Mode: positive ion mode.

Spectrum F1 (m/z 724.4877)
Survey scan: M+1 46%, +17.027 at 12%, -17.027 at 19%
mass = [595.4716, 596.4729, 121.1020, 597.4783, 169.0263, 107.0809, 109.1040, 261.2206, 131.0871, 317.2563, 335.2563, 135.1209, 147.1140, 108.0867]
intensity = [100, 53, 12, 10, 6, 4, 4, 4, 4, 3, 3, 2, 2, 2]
Composition C40H71NO8P+; not identified further. Class: Glycerophospholipids. Retention time: 209 s. Energy setting: 20.

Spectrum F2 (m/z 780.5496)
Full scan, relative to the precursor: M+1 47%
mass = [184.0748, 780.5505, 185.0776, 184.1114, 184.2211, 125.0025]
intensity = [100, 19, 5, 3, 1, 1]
phosphatidylcholine; PC 36:5; C44H78NO8P; [M+H]+. Retention time: 227 s. Energy setting: 20.

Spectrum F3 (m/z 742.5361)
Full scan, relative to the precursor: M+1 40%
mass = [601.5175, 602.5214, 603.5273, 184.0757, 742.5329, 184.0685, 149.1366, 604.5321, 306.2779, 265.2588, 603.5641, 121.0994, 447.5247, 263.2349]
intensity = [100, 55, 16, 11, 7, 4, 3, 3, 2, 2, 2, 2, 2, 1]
Main product ions: 601.5175 C39H69O4+, 184.0757 C12H10NO+. Composition C41H77NO8P+; not identified further. Class: Glycerophospholipids. Retention time: 256 s. Energy setting: 20.

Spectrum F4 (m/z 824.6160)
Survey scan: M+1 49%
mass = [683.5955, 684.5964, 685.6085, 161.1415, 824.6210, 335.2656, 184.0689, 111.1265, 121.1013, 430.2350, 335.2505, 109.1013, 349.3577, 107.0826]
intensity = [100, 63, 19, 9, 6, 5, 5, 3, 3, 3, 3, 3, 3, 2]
phosphatidylethanolamine; PE 42:4; C47H86NO8P; [M+H]+. Retention time: 315 s. Energy setting: 20.

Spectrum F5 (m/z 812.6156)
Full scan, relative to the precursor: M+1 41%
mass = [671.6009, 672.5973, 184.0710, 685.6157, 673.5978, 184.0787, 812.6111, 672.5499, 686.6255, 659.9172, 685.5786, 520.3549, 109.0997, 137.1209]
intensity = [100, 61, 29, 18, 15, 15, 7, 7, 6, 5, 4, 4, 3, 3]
Fragment formulas: 685.6157 C45H81O4+, 671.6009 C44H79O4+. Composition C46H87NO8P+; not identified further. Retention time: 318 s. Energy setting: 20.

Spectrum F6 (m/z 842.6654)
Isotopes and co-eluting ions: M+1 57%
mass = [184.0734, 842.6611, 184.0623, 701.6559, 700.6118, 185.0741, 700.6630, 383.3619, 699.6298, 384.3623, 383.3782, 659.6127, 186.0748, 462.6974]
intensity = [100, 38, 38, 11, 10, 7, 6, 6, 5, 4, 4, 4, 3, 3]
Main product ions: 701.6559 C43H90O4P+, 184.0734 C5H15NO4P+. PC 40:2, C48H92NO8P, [M+H]+; phosphatidylcholine by its class-specific fragments. Retention time: 344 s. Energy setting: 20.

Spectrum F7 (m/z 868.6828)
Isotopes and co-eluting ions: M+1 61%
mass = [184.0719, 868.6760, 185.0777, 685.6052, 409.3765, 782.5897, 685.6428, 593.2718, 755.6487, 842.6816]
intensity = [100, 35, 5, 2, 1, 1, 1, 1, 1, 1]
PC 42:3, C50H94NO8P, [M+H]+; phosphatidylcholine by its class-specific fragments. Retention time: 345 s. Energy setting: 20.

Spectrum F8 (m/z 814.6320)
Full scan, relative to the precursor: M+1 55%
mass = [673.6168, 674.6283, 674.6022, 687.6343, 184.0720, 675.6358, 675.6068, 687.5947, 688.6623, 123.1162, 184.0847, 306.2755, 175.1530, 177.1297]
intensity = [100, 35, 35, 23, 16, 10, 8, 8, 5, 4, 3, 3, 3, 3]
Composition C46H89NO8P+; not identified further. Retention time: 348 s. Energy setting: 20.

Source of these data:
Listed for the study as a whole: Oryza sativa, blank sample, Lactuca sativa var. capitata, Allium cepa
Instrument: Waters Xevo G2 Q-Tof
This injection: tissue: leaf, stem; organism: Lactuca sativa var. capitata
Study: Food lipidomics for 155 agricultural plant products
